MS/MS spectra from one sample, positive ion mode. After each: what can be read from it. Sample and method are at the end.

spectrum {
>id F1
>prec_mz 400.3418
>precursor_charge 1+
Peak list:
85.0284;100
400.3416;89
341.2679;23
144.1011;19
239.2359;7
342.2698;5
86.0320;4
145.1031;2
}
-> Composition C23H46NO4+; not identified further. (p = 1.00). Observed at 7.4 min.
Fragment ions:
  400.3416: precursor
  341.2679: C20H37O4+ (loss of C3H9N)
  239.2359: C16H31O+
  144.1011: C7H14NO2+
  85.0284: C4H5O2+

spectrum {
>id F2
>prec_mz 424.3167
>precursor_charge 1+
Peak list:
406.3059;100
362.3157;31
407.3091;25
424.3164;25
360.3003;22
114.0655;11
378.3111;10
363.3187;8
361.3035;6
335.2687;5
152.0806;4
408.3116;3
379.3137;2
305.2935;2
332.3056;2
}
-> Likely formula C23H41N3O4 ([M+H]+, ion C23H42N3O4+). (p = 0.95). Observed at 7.5 min.
Fragment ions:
  424.3164: precursor
  406.3059: C23H40N3O3+ (loss of H2O)
  378.3111: C22H40N3O2+ (loss of CH2O2)
  362.3157: C22H40N3O+ (loss of CH2O3)
  360.3003: C22H38N3O+ (loss of CH2O2 + H2O)
  335.2687: C20H35N2O2+ (loss of C3H7NO2)
  152.0806: C7H10N3O+
  114.0655: C4H8N3O+

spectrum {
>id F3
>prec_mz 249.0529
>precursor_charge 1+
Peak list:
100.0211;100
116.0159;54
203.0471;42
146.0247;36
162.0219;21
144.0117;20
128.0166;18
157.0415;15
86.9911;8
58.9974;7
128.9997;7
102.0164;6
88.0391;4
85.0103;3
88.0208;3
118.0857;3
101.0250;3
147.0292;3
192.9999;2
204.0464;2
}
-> Likely formula C8H12N2O5S ([M+H]+, ion C8H13N2O5S+). (p = 0.98). Observed at 0.4 min.
Chance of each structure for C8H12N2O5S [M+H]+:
  CC1(C(=O)O)NC(C(=O)NCC(=O)O)CS1 (in silico) 17%
  O=C(O)CNC(=O)C1CSCC(C(=O)O)N1 (in silico) 3%
  something else 80%
Fragment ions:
  203.0471: C7H11N2O3S+ (loss of CH2O2)
  162.0219: C5H8NO3S+ (loss of C3H5NO2)
  157.0415: C6H9N2OS+ (loss of C2H4O4)
  128.9997: C5H5O2S+
  128.0166: C5H6NOS+
  116.0159: C4H6NOS+
  100.0211: C4H6NS+
  88.0391: C3H6NO2+

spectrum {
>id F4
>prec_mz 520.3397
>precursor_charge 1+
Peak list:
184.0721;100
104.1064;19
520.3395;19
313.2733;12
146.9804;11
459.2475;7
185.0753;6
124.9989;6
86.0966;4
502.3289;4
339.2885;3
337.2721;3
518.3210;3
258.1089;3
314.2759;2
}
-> Composition C26H51NO7P+; not identified further. (p = 1.00). Observed at 6.9 min.
Fragment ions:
  520.3395: precursor
  313.2733: C19H37O3+
  184.0721: C5H15NO4P+
  124.9989: C2H6O4P+
  104.1064: C5H14NO+
  86.0966: C5H12N+

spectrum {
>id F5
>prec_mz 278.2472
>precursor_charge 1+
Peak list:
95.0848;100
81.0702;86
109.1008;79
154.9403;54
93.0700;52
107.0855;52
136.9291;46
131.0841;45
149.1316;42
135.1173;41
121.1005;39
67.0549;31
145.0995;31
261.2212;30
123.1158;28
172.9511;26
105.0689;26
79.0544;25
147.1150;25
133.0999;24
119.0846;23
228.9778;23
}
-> Composition C18H32NO+; not identified further. (p = 0.98). Observed at 7.6 min.
Fragment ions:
  261.2212: C18H29O+ (loss of NH3)
  149.1316: C11H17+
  147.1150: C11H15+
  145.0995: C11H13+
  133.0999: C10H13+
  131.0841: C10H11+
  123.1158: C9H15+
  121.1005: C9H13+
  119.0846: C9H11+
  109.1008: C8H13+
  107.0855: C8H11+
  105.0689: C8H9+
  95.0848: C7H11+
  93.0700: C7H9+
  81.0702: C6H9+
  79.0544: C6H7+

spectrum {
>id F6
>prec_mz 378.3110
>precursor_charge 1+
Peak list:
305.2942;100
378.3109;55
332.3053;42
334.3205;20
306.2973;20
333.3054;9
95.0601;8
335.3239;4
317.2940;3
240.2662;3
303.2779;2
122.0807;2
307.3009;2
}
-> Likely formula C22H39N3O2 ([M+H]+, ion C22H40N3O2+). (p = 0.97). Observed at 6.1 min.
Chance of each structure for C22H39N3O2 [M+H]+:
  CCCCCCCCCCCCCCCC1NC(C(=O)O)Cc2[nH]cnc21 (in silico) 19%
  something else 81%
Fragment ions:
  378.3109: precursor
  334.3205: C21H40N3+ (loss of CO2)
  332.3053: C21H38N3+ (loss of CH2O2)
  305.2942: C20H37N2+ (loss of C2H3NO2)
  95.0601: C5H7N2+

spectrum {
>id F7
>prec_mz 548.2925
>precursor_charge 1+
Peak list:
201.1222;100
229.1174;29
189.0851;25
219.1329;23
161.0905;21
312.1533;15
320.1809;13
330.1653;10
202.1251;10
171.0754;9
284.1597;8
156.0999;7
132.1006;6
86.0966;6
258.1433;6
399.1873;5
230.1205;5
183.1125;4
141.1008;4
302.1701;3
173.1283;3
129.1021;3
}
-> Likely formula C23H41N5O10 ([M+H]+, ion C23H42N5O10+). (p = 0.99). Observed at 3.6 min.
Fragment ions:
  312.1533: C14H22N3O5+
  284.1597: C13H22N3O4+
  258.1433: C11H20N3O4+
  229.1174: C10H17N2O4+
  219.1329: C9H19N2O4+
  201.1222: C9H17N2O3+
  189.0851: C7H13N2O4+
  171.0754: C7H11N2O3+
  161.0905: C6H13N2O3+
  132.1006: C6H14NO2+
  86.0966: C5H12N+

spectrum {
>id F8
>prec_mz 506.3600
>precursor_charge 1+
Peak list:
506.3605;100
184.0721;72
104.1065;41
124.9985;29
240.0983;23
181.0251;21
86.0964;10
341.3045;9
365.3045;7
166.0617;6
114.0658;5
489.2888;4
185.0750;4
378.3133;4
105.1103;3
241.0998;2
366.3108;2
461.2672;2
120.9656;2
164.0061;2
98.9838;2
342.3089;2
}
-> Lipid LPC O-18:2 (C26H52NO6P, [M+H]+); chains and positions are not fixed. (p = 0.93). Observed at 7.5 min.
Fragment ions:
  506.3605: precursor
  365.3045: C23H41O3+
  341.3045: C21H41O3+
  240.0983: C8H19NO5P+
  184.0721: C5H15NO4P+
  181.0251: C5H10O5P+
  166.0617: C5H13NO3P+
  124.9985: C2H6O4P+
  104.1065: C5H14NO+
  86.0964: C5H12N+

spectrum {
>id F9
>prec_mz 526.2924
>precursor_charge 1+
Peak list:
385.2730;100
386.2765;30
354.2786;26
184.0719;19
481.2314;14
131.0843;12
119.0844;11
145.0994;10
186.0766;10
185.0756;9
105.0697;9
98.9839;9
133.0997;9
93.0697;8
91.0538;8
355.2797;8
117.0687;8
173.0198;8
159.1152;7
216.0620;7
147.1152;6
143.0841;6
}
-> Composition C27H45NO7P+; not identified further. (p = 1.00). Observed at 6.8 min.
Fragment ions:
  481.2314: C25H38O7P+ (loss of C2H7N)
  385.2730: C25H37O3+
  354.2786: C24H36NO+
  216.0620: C5H15NO6P+
  184.0719: C5H15NO4P+
  173.0198: C3H10O6P+
  159.1152: C12H15+
  147.1152: C11H15+
  145.0994: C11H13+
  143.0841: C11H11+
  133.0997: C10H13+
  131.0843: C10H11+
  119.0844: C9H11+
  117.0687: C9H9+
  105.0697: C8H9+
  98.9839: H4O4P+
  93.0697: C7H9+
  91.0538: C7H7+

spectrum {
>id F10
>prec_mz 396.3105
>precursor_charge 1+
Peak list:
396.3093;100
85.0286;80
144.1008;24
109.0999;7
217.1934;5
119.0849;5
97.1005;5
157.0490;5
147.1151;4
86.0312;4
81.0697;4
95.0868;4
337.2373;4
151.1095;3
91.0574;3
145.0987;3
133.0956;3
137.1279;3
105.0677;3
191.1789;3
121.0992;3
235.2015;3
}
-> Level 3: CAR 16:2 | C23H41NO4 | [M+H]+. Double-bond position and branching are not determined. Observed at 6.6 min.
Fragment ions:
  396.3093: precursor
  217.1934: C16H25+
  157.0490: C7H9O4+
  147.1151: C11H15+
  144.1008: C7H14NO2+
  119.0849: C9H11+
  109.0999: C8H13+
  97.1005: C7H13+
  85.0286: C4H5O2+
  81.0697: C6H9+

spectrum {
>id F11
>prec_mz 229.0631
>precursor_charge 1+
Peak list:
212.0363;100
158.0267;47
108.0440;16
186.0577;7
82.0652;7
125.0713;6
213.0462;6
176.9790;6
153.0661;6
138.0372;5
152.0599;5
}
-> Likely formula C9H12N2O3S ([M+H]+, ion C9H13N2O3S+). (p = 0.92). Observed at 2.1 min.
Fragment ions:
  212.0363: C9H10NO3S+ (loss of NH3)
  186.0577: C8H12NO2S+ (loss of HNCO)
  158.0267: C6H8NO2S+ (loss of C3H5NO)
  138.0372: C7H8NS+ (loss of C2H5NO3)
  108.0440: C6H6NO+
  82.0652: C5H8N+

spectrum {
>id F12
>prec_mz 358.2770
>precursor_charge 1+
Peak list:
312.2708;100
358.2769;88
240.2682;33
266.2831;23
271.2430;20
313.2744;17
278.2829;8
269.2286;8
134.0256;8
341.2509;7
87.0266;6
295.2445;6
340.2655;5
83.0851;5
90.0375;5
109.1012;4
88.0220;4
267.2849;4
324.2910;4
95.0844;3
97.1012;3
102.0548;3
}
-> Likely formula C20H39NO2S ([M+H]+, ion C20H40NO2S+). (p = 0.80). Observed at 7.6 min.
Chance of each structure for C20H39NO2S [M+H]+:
  CCCCCCCCCCCCCCCC1NC(C(=O)O)CCS1 (in silico) 18%
  something else 82%
Fragment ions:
  358.2769: precursor
  340.2655: C20H38NOS+ (loss of H2O)
  312.2708: C19H38NS+ (loss of CH2O2)
  295.2445: C19H35S+ (loss of CH5NO2)
  278.2829: C19H36N+ (loss of CH4O2S)
  271.2430: C17H35S+ (loss of C3H5NO2)
  269.2286: C17H33S+ (loss of C3H7NO2)
  266.2831: C18H36N+ (loss of C2H4O2S)
  240.2682: C16H34N+
  134.0256: C4H8NO2S+
  109.1012: C8H13+
  90.0375: C3H8NS+
  88.0220: C3H6NS+
  87.0266: C4H7S+
  83.0851: C6H11+

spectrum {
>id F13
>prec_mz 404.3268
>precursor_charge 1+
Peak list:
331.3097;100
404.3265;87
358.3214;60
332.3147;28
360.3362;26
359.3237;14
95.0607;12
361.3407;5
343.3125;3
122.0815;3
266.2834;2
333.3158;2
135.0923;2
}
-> Likely formula C24H41N3O2 ([M+H]+, ion C24H42N3O2+). (p = 0.97). Observed at 6.3 min.
Chance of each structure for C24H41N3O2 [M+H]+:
  CCCCCCCCC=CCCCCCCCC1NC(C(=O)O)Cc2[nH]cnc21 (in silico) 20%
  something else 80%
Fragment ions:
  404.3265: precursor
  360.3362: C23H42N3+ (loss of CO2)
  358.3214: C23H40N3+ (loss of CH2O2)
  331.3097: C22H39N2+ (loss of C2H3NO2)
  95.0607: C5H7N2+

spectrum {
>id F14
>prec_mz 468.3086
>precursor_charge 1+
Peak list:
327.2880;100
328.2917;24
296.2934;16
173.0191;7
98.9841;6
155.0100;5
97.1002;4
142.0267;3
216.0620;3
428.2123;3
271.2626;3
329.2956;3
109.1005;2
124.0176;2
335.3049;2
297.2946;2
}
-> lysophosphatidylethanolamine; LPE 17:0; C22H46NO7P; [M+H]+. The spectrum gives chain length, not branching or attachment site. Observed at 7.3 min.
Fragment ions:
  327.2880: C20H39O3+
  296.2934: C19H38NO+
  173.0191: C3H10O6P+
  155.0100: C3H8O5P+
  98.9841: H4O4P+
  97.1002: C7H13+

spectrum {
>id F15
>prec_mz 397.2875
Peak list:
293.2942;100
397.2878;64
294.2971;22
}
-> Unknown. Observed at 7.3 min.

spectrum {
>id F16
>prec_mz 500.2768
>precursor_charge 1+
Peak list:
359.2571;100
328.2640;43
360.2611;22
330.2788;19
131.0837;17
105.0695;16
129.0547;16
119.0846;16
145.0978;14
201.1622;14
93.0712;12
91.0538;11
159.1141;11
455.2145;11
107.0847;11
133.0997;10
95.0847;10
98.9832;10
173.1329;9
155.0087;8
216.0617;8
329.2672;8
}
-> Composition C25H43NO7P+; not identified further. (p = 1.00). Observed at 6.5 min.
Fragment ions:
  455.2145: C23H36O7P+ (loss of C2H7N)
  359.2571: C23H35O3+
  330.2788: C22H36NO+
  216.0617: C5H15NO6P+
  201.1622: C15H21+
  155.0087: C3H8O5P+
  133.0997: C10H13+
  129.0547: C6H9O3+
  119.0846: C9H11+
  107.0847: C8H11+
  105.0695: C8H9+
  98.9832: H4O4P+
  95.0847: C7H11+
  91.0538: C7H7+

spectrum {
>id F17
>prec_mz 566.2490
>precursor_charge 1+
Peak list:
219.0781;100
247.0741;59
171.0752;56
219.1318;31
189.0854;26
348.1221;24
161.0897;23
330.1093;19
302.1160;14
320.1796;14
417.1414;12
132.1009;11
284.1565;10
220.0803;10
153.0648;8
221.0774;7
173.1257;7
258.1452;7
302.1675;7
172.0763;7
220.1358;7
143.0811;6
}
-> Likely formula C22H39N5O10S ([M+H]+, ion C22H40N5O10S+). (p = 0.99). Observed at 3.4 min.
Fragment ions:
  417.1414: C16H25N4O7S+
  330.1093: C13H20N3O5S+
  320.1796: C13H26N3O6+
  302.1675: C17H24N3S+
  219.1318: C9H19N2O4+
  189.0854: C7H13N2O4+
  171.0752: C7H11N2O3+
  153.0648: C7H9N2O2+
  143.0811: C6H11N2O2+
  132.1009: C6H14NO2+

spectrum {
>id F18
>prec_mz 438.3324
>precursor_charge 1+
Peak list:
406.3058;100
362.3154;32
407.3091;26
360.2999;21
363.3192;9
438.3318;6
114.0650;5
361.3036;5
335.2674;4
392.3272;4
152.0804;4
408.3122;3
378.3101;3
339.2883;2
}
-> Likely formula C24H43N3O4 ([M+H]+, ion C24H44N3O4+). (p = 0.96). Observed at 7.6 min.
Fragment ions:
  438.3318: precursor
  406.3058: C23H40N3O3+ (loss of CH4O)
  362.3154: C22H40N3O+ (loss of C2H4O3)
  360.2999: C22H38N3O+ (loss of C2H6O3)
  335.2674: C20H35N2O2+
  114.0650: C4H8N3O+

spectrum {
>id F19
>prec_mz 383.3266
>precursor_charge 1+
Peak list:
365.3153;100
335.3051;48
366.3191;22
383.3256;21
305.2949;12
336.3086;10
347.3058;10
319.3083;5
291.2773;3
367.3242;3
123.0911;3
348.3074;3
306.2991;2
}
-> Likely formula C22H42N2O3 ([M+H]+, ion C22H43N2O3+). (p = 0.91). Observed at 6.6 min.
Fragment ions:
  383.3256: precursor
  365.3153: C22H41N2O2+ (loss of H2O)
  335.3051: C21H39N2O+ (loss of CH4O2)
  319.3083: C21H39N2+ (loss of CH2O2 + H2O)
  305.2949: C20H37N2+ (loss of C2H6O3)

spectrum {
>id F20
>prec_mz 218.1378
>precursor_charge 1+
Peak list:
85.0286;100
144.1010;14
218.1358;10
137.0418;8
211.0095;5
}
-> Composition C10H20NO4+; not identified further. (p = 0.92). Observed at 0.4 min.
Fragment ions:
  218.1358: precursor
  144.1010: C7H14NO2+ (loss of C3H6O2)
  85.0286: C4H5O2+

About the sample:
Source given for the study: food metagenome
MS platform: maXis
Run details: extract: ethanol-water; material: food; method: C18 reverse phase, positive ESI, maXis Impact HD
Dataset: GFOP - Food - Plate1-26;28
MassIVE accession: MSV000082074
